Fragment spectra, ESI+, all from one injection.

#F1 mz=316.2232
86.0966 [100] = C5H12N+
157.1338 [78] = C8H17N2O+ loss of C7H13NO3
185.1286 [33] = C9H17N2O2+ loss of C6H13NO2
132.1020 [13] = C6H14NO2+ loss of C9H16N2O2
203.1393 [9] = C9H19N2O3+ loss of C6H11NO
245.1860 [3]
Which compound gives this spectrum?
Likely formula C15H29N3O4 ([M+H]+, ion C15H30N3O4+). (p = 0.99). Observed at 4.2 min.
Chance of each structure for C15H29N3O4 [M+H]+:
- 8% Ala-Ile-Ile, CCC(C)C(NC(=O)C(NC(=O)C(C)N)C(C)CC)C(=O)O
- 6% Ala-Ile-Leu, CCC(C)C(NC(=O)C(C)N)C(=O)NC(CC(C)C)C(=O)O
- 5% Ala-Leu-Ile, CCC(C)C(NC(=O)C(CC(C)C)NC(=O)C(C)N)C(=O)O
- 3% Ala-Leu-Leu, CC(C)CC(NC(=O)C(CC(C)C)NC(=O)C(C)N)C(=O)O
- 78% none of these

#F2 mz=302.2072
143.1181 [100] = C7H15N2O+ loss of C7H13NO3
86.0966 [69] = C5H12N+
171.1130 [21] = C8H15N2O2+ loss of C6H13NO2
302.2075 [18] = C14H28N3O4+ (precursor)
132.1021 [14] = C6H14NO2+ loss of C8H14N2O2
287.2096 [5]
256.1914 [5]
156.1021 [4] = C8H14NO2+ loss of C6H14N2O2
112.0757 [3]
212.2009 [3]
267.1222 [2]
116.0708 [2]
What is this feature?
Likely formula C14H27N3O4 ([M+H]+, ion C14H28N3O4+). (p = 0.96). Observed at 4.3 min.
Chance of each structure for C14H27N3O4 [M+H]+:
- 17% Gly-Ile-Ile, CCC(C)C(NC(=O)C(NC(=O)CN)C(C)CC)C(=O)O
- 5% Gly-Leu-Ile, CCC(C)C(NC(=O)C(CC(C)C)NC(=O)CN)C(=O)O
- 4% Gly-Ile-Leu, CCC(C)C(NC(=O)CN)C(=O)NC(CC(C)C)C(=O)O
- 74% none of these

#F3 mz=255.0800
176.0946 [100] = C10H12N2O+•
159.0681 [40] = C10H9NO+•
133.0523 [14] = C8H7NO+•
146.0602 [6] = C9H8NO+ loss of C2H7NO2S
176.0075 [3]
158.0603 [3]
191.1072 [2]
144.0441 [2]
237.1109 [2]
143.0277 [2]
135.0803 [2]
Best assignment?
Likely formula C11H14N2O3S ([M+H]+, ion C11H15N2O3S+). (p = 0.91). Observed at 4.3 min.

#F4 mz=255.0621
176.0946 [100] = C10H12N2O+•
159.0681 [34] = C10H9NO+•
133.0524 [11] = C8H7NO+•
146.0602 [6] = C9H8NO+ loss of C2H7NS2
158.0604 [2]
144.0442 [2]
182.0763 [2]
What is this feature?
Ion C11H15N2OS2+; neutral C11H14N2OS2, RDBE 6; structure open. Observed at 4.3 min.

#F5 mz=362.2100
203.1214 [100] = C9H19N2OS+ loss of C7H13NO3
158.1000 [50] = C8H16NS+
104.0530 [36] = C4H10NS+
231.1166 [34] = C10H19N2O2S+ loss of C6H13NO2
86.0966 [26] = C5H12N+
120.0810 [15] = C8H10N+
129.1024 [14] = C6H13N2O+
84.0810 [10] = C5H10N+
231.1697 [9] = C11H23N2O3+ loss of C5H9NOS
215.1396 [5] = C10H19N2O3+ loss of C6H13NOS
116.0709 [5] = C5H10NO2+
132.1022 [5] = C6H14NO2+
110.0714 [5] = C5H8N3+
155.1183 [4] = C8H15N2O+
327.1078 [4]
84.0446 [4]
219.1491 [4]
156.0773 [3]
Annotation?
Likely formula C16H31N3O4S ([M+H]+, ion C16H32N3O4S+). (p = 0.93). Observed at 4.3 min.

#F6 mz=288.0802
288.0800 [100] = C14H14N3O2S+ (precursor)
270.0696 [84] = C14H12N3OS+ loss of H2O
117.0573 [37] = C8H7N+•
228.0592 [36] = C12H10N3S+ loss of C2H4O2
171.0224 [8] = C6H7N2O2S+ loss of C8H7N
127.0325 [7] = C5H7N2S+ loss of C9H7NO2
153.0118 [6] = C6H5N2OS+ loss of C8H9NO
125.0169 [3] = C5H5N2S+ loss of C9H9NO2
242.0746 [3]
237.0899 [2]
Annotation?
Likely formula C14H13N3O2S ([M+H]+, ion C14H14N3O2S+). (p = 1.00). Observed at 4.3 min.

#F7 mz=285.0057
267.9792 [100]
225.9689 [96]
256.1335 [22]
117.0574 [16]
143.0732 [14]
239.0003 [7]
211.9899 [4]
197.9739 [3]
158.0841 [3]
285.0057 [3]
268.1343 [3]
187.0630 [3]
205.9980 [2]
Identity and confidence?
Not annotated. Observed at 4.4 min.

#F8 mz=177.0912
91.0543 [100] = C7H7+ loss of C4H6O2
131.0856 [61] = C10H11+ loss of CH2O2
129.0700 [31] = C10H9+ loss of CH4O2
117.0700 [26] = C9H9+ loss of C2H4O2
141.0699 [5] = C11H9+ loss of 2 H2O
81.0337 [4] = C5H5O+ loss of C6H8O
159.0806 [4]
160.0759 [3]
115.0543 [2]
Best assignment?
Likely formula C11H12O2 ([M+H]+, ion C11H13O2+). (p = 0.73). Observed at 4.4 min.

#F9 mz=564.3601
89.0599 [100] = C4H9O2+
133.0860 [74] = C6H13O3+
177.1124 [20] = C8H17O4+
87.0443 [11] = C4H7O2+
86.0966 [9]
547.3334 [8] = C24H51O13+ loss of NH3
129.1024 [4]
131.0704 [4] = C6H11O3+
120.0809 [4]
221.1387 [4]
84.0810 [3]
175.0968 [3]
171.1129 [2]
283.1748 [2]
447.3468 [2]
Best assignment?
Composition C24H54NO13+; not identified further. (p = 1.00). Observed at 4.4 min.

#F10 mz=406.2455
86.0966 [100] = C5H12N+
388.2356 [57] = C20H30N5O3+ loss of H2O
99.0918 [35] = C5H11N2+
120.0809 [35] = C8H10N+
129.1023 [28] = C6H13N2O+
84.0810 [24] = C5H10N+
136.0757 [17] = C8H10NO+
220.1342 [15] = C13H18NO2+ loss of C7H14N4O2
182.0816 [12] = C9H12NO3+
110.0715 [10] = C5H8N3+
165.0554 [9] = C9H9O3+
84.0446 [9] = C4H6NO+
199.1810 [9] = C11H23N2O+
183.1496 [8] = C10H19N2O+
293.1889 [8]
141.1138 [7] = C6H13N4+
116.0711 [7] = C5H10NO2+
346.2143 [7] = C19H28N3O3+ loss of CH4N2O
Best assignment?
Likely formula C20H31N5O4 ([M+H]+, ion C20H32N5O4+). Class: Carboxylic acids and derivatives. (p = 0.95). Observed at 4.5 min.

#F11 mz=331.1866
132.0656 [100] = C5H10NO3+ loss of C10H17NO3
172.1333 [41] = C9H18NO2+ loss of C6H9NO4
86.0602 [15] = C4H8NO+
200.1282 [6] = C10H18NO3+ loss of C5H9NO3
Identity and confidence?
Likely formula C15H26N2O6 ([M+H]+, ion C15H27N2O6+). (p = 0.99). Observed at 4.5 min.

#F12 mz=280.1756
245.1385 [100] = C12H21O5+ loss of H2O + NH3
187.0967 [51] = C9H15O4+ loss of C3H11NO2
111.0441 [36] = C6H7O2+ loss of C6H19NO4
129.0547 [20] = C6H9O3+ loss of C6H17NO3
101.0598 [17] = C5H9O2+ loss of C7H17NO4
169.0861 [9] = C9H13O3+ loss of C3H13NO3
147.0653 [6] = C6H11O4+ loss of C6H15NO2
83.0493 [5] = C5H7O+ loss of C7H19NO5
Best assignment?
Composition C12H26NO6+; not identified further. (p = 0.96). Observed at 4.5 min.

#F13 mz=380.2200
187.1444 [100] = C9H19N2O2+ loss of C10H11NO3
86.0966 [28] = C5H12N+
215.1395 [20] = C10H19N2O3+ loss of C9H11NO2
101.0711 [15] = C4H9N2O+
120.0809 [14] = C8H10N+
166.0865 [8] = C9H12NO2+
143.1181 [6] = C7H15N2O+
84.0447 [4] = C4H6NO+
142.1229 [4]
129.1023 [3]
84.0810 [3]
363.1468 [3]
380.2163 [2] = C19H30N3O5+ (precursor)
279.1703 [2]
Which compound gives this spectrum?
Likely formula C19H29N3O5 ([M+H]+, ion C19H30N3O5+). (p = 0.98). Observed at 4.7 min.
Chance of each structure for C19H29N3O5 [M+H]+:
- 44% Thr-Ile-Phe, CCC(C)C(NC(=O)C(N)C(C)O)C(=O)NC(Cc1ccccc1)C(=O)O
- 7% Thr-Leu-Phe, CC(C)CC(NC(=O)C(N)C(C)O)C(=O)NC(Cc1ccccc1)C(=O)O
- 49% none of these

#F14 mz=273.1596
256.1333 [100] = C16H18NO2+ loss of NH3
244.1333 [47] = C15H18NO2+ loss of CH3N
273.1604 [26] = C16H21N2O2+ (precursor)
144.0809 [15] = C10H10N+ loss of C6H11NO2
124.0871 [10]
198.1279 [10] = C14H16N+ loss of C2H5NO2
196.1122 [9] = C14H14N+ loss of C2H7NO2
226.1230 [6] = C15H16NO+ loss of CH5NO
238.1228 [4] = C16H16NO+ loss of H2O + NH3
148.0217 [4]
210.1279 [4]
161.0809 [3]
169.0888 [3]
220.1125 [3]
111.0442 [3]
130.0652 [2]
168.0807 [2]
143.0703 [2]
Identity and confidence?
Likely formula C16H20N2O2 ([M+H]+, ion C16H21N2O2+). (p = 0.95). Observed at 4.8 min.
Chance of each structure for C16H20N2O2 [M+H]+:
- 19% O=C(O)CCCCC1NCCc2c1[nH]c1ccccc21 (in silico)
- 4% CCCCC1NC(C(=O)O)Cc2c1[nH]c1ccccc21
- 77% none of these

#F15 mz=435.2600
86.0966 [100] = C5H12N+
185.1650 [63] = C10H21N2O+
120.0808 [53] = C8H10N+
129.1022 [20] = C6H13N2O+
377.2148 [20]
213.1597 [20] = C11H21N2O2+
84.0809 [19] = C5H10N+
223.1088 [16] = C11H15N2O3+
166.0863 [15] = C9H12NO2+
177.1026 [13] = C10H13N2O+
417.1578 [9]
110.0712 [7] = C5H8N3+
84.0445 [7] = C4H6NO+
144.0809 [7] = C10H10N+
102.0550 [6] = C4H8NO2+
136.0757 [5] = C8H10NO+
141.0480 [5]
371.1492 [3]
Best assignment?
Likely formula C22H34N4O5 ([M+H]+, ion C22H35N4O5+). Class: Polypeptides. (p = 0.95). Observed at 4.9 min.

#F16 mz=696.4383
89.0598 [100] = C4H9O2+
133.0861 [66] = C6H13O3+
86.0966 [22]
177.1123 [20] = C8H17O4+
87.0443 [18] = C4H7O2+
129.1021 [11]
120.0810 [11]
84.0810 [9]
131.0710 [7] = C6H11O3+
84.0446 [5]
136.0755 [5]
110.0715 [4]
447.3466 [4]
Identity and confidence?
Composition C30H66NO16+; not identified further. (p = 0.99). Observed at 4.9 min.

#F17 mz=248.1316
159.0840 [100] = C8H15OS+ loss of C3H7NO2
122.0271 [58] = C3H8NO2S+ loss of C8H14O
127.1118 [41] = C8H15O+ loss of C3H7NO2S
109.1013 [10] = C8H13+ loss of C3H9NO3S
85.0761 [5]
76.0218 [4]
89.0057 [4]
105.0005 [3]
97.1013 [2]
What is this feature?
Likely formula C11H21NO3S ([M+H]+, ion C11H22NO3S+). (p = 0.98). Observed at 4.9 min.
Chance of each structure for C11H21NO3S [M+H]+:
- 10% CCCCCC(=O)CCSCC(N)C(=O)O (in silico)
- 90% none of these

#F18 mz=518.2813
117.0547 [100] = C5H9O3+
103.0390 [58] = C4H7O3+
86.0965 [51]
89.0598 [25] = C4H9O2+
133.0861 [23] = C6H13O3+
120.0808 [20]
129.1023 [17]
84.0810 [15]
127.0755 [15] = C7H11O2+
161.0809 [13] = C7H13O4+
87.0443 [10] = C4H7O2+
110.0712 [10]
102.0550 [9]
136.0760 [9]
157.0861 [9] = C8H13O3+
518.2882 [9]
103.0753 [8] = C5H11O2+
157.1340 [7]
Annotation?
Composition C21H44NO13+; not identified further. Class: Carboxylic acids and derivatives. (p = 1.00). Observed at 4.9 min.

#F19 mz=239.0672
175.0452 [100] = C10H9NS+•
222.0407 [39] = C11H12NS2+ loss of NH3
162.0373 [29] = C9H8NS+ loss of C2H7NS
221.9918 [22]
131.0730 [15] = C9H9N+•
174.0374 [10] = C10H8NS+ loss of CH7NS
143.0731 [6]
144.0809 [4] = C10H10N+ loss of CH5NS2
130.0651 [3]
What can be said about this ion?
Likely formula C11H14N2S2 ([M+H]+, ion C11H15N2S2+). (p = 0.99). Observed at 4.9 min.
Chance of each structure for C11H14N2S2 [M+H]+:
- 21% CSSc1[nH]c2ccccc2c1CCN (in silico)
- 79% none of these

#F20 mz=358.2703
86.0965 [100] = C5H12N+
199.1805 [49] = C11H23N2O+ loss of C7H13NO3
227.1756 [19] = C12H23N2O2+ loss of C6H13NO2
245.1860 [9] = C12H25N2O3+ loss of C6H11NO
323.1498 [6]
323.1125 [6]
305.1389 [5]
295.1184 [4]
277.1078 [4]
341.1601 [4]
277.1439 [3]
305.1022 [3]
132.1019 [3]
259.1327 [3]
341.1227 [3]
287.1279 [3]
295.1539 [3]
203.1071 [2]
Which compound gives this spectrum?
Likely formula C18H35N3O4 ([M+H]+, ion C18H36N3O4+). (p = 0.98). Observed at 4.9 min.

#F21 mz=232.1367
169.1046 [100] = C10H17S+ loss of CH5NO2
215.1102 [50] = C11H19O2S+ loss of NH3
144.0809 [35]
145.0843 [20]
135.1168 [18] = C10H15+ loss of CH7NO2S
127.0576 [11] = C7H11S+ loss of C4H11NO2
93.0699 [9] = C7H9+ loss of C4H13NO2S
113.0420 [7] = C6H9S+ loss of C5H13NO2
232.1328 [7]
95.0855 [6] = C7H11+ loss of C4H11NO2S
186.1311 [4] = C10H20NS+ loss of CH2O2
107.0856 [4] = C8H11+ loss of C3H11NO2S
181.1223 [3]
81.0702 [3]
139.0756 [3]
174.1274 [3]
187.1150 [3]
155.0893 [2]
Annotation?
Composition C11H22NO2S+; not identified further. (p = 0.99). Observed at 4.9 min.

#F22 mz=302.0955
302.0955 [100] = C15H16N3O2S+ (precursor)
270.0695 [67] = C14H12N3OS+ loss of CH4O
117.0573 [26] = C8H7N+•
228.0591 [24] = C12H10N3S+ loss of C3H6O2
153.0118 [19] = C6H5N2OS+ loss of C9H11NO
185.0381 [14] = C7H9N2O2S+ loss of C8H7N
125.0168 [12] = C5H5N2S+ loss of C10H11NO2
284.1837 [9]
143.0274 [3]
157.0431 [2]
237.0898 [2]
285.1674 [2]
242.0751 [2]
267.1230 [1]
144.0811 [1]
What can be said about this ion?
Likely formula C15H15N3O2S ([M+H]+, ion C15H16N3O2S+). (p = 0.96). Observed at 5.0 min.

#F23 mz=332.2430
85.0286 [100] = C4H5O2+
332.2442 [56] = C17H34NO5+ (precursor)
315.1779 [29]
144.0810 [28] = C10H10N+ loss of C7H24O5
145.0845 [24]
255.1589 [15] = C14H23O4+ loss of C3H11NO
107.0438 [15]
153.1276 [13] = C10H17O+ loss of C7H17NO4
157.0845 [12]
297.1332 [12]
86.0966 [10] = C5H12N+
156.0807 [10] = C11H10N+ loss of C6H24O5
130.0653 [8] = C9H8N+
135.1169 [8] = C10H15+ loss of C7H19NO5
131.0686 [7]
97.0648 [7] = C6H9O+
149.0597 [6] = C9H9O2+ loss of C8H25NO3
279.1222 [6]
What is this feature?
Level 3: CAR 10:0;O | C17H33NO5 | [M+H]+. Observed at 5.1 min.

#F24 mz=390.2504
372.2397 [100] = C20H30N5O2+ loss of H2O
99.0917 [82] = C5H11N2+
86.0965 [41] = C5H12N+
204.1385 [28] = C13H18NO+ loss of C7H14N4O2
390.2514 [23] = C20H32N5O3+ (precursor)
330.2177 [17] = C19H28N3O2+ loss of CH4N2O
141.1135 [14] = C6H13N4+
82.0653 [8] = C5H8N+
232.1333 [8] = C14H18NO2+ loss of C6H14N4O
100.0757 [6] = C5H10NO+
142.0975 [4] = C6H12N3O+
120.0807 [2]
354.2301 [2]
Annotation?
Likely formula C20H31N5O3 ([M+H]+, ion C20H32N5O3+). (p = 0.97). Observed at 5.1 min.
Chance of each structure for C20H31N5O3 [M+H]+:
- 20% Bacithrocin A 1, CC(C)CC(=O)NC(Cc1ccccc1)C(=O)NC(C=O)CCCNC(=N)N
- 13% CC(C)CC(NC(=O)Cc1ccccc1)C(=O)NC(C=O)CCCN=C(N)N
- 67% none of these

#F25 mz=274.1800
274.1815 [100] = C17H24NO2+ (precursor)
99.0441 [27] = C5H7O2+ loss of C12H17N
146.0964 [7] = C10H12N+ loss of C7H12O2
85.0285 [7] = C4H5O2+ loss of C13H19N
256.1703 [6] = C17H22NO+ loss of H2O
257.1388 [4]
109.1013 [3] = C8H13+ loss of C9H11NO2
93.0700 [3] = C7H9+ loss of C10H15NO2
212.1433 [3] = C15H18N+ loss of C2H6O2
215.1285 [2]
167.1065 [2] = C10H15O2+ loss of C7H9N
139.0750 [2] = C8H11O2+ loss of C9H13N
144.0811 [2] = C10H10N+ loss of C7H14O2
107.0854 [2] = C8H11+ loss of C9H13NO2
193.1233 [2] = C12H17O2+ loss of C5H7N
200.1449 [2]
238.1604 [2]
211.1345 [2]
Best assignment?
Likely formula C17H23NO2 ([M+H]+, ion C17H24NO2+). (p = 0.81). Observed at 5.1 min.

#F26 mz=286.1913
173.1075 [100] = C11H13N2+ loss of C6H11NO
144.0809 [44] = C10H10N+ loss of C7H14N2O
269.1367 [10]
126.0914 [10] = C7H12NO+ loss of C10H12N2
251.1277 [5]
117.0574 [5]
98.0965 [4] = C6H12N+ loss of C11H12N2O
268.1339 [4]
233.1169 [3]
156.0810 [3]
105.0699 [3]
269.1653 [2]
158.0840 [2]
130.0655 [2]
Identity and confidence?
Likely formula C17H23N3O ([M+H]+, ion C17H24N3O+). (p = 0.89). Observed at 5.1 min.

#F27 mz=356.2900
244.2385 [100] = C13H30N3O+ loss of C6H8O2
356.2908 [45] = C19H38N3O3+ (precursor)
170.1177 [26] = C9H16NO2+ loss of C10H22N2O
227.2121 [17] = C13H27N2O+ loss of C6H11NO2
170.1541 [12] = C10H20NO+ loss of C9H18N2O2
86.0966 [6] = C5H12N+
321.1328 [4]
339.1435 [4]
112.1123 [3]
113.0599 [3]
293.1380 [3]
303.1225 [2]
275.1278 [2]
132.1020 [2]
197.1290 [2]
321.1699 [2]
What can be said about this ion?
Likely formula C19H37N3O3 ([M+H]+, ion C19H38N3O3+). (p = 0.96). Observed at 5.2 min.

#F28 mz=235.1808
86.0966 [100] = C5H12N+ loss of C9H11NO
122.0965 [40] = C8H12N+ loss of C6H11NO
105.0700 [22] = C8H9+ loss of C6H14N2O
235.1808 [15] = C14H23N2O+ (precursor)
Which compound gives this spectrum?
Likely formula C14H22N2O ([M+H]+, ion C14H23N2O+). (p = 0.99). Observed at 5.2 min.

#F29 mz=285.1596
268.1333 [100] = C17H18NO2+ loss of NH3
250.1228 [48] = C17H16NO+ loss of H2O + NH3
222.1281 [15] = C16H16N+ loss of CH5NO2
285.1601 [13] = C17H21N2O2+ (precursor)
226.1805 [10]
194.0965 [8] = C14H12N+ loss of C3H9NO2
208.1123 [7] = C15H14N+ loss of C2H7NO2
182.0966 [7] = C13H12N+ loss of C4H9NO2
256.1335 [6] = C16H18NO2+ loss of CH3N
144.0810 [6] = C10H10N+ loss of C7H11NO2
232.1120 [5] = C17H14N+ loss of 2 H2O + NH3
268.1670 [5]
81.0701 [2]
207.1029 [2]
181.0884 [2]
238.1227 [2]
196.1121 [2]
180.0808 [2]
Best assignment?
Likely formula C17H20N2O2 ([M+H]+, ion C17H21N2O2+). (p = 0.72). Observed at 5.2 min.

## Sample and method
Source given for the study: environmental samples
Instrument: Q Exactive
Extract: solid-phase extraction (PPL)
Material: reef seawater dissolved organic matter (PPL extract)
Setting: coral reef, Moorea
Study: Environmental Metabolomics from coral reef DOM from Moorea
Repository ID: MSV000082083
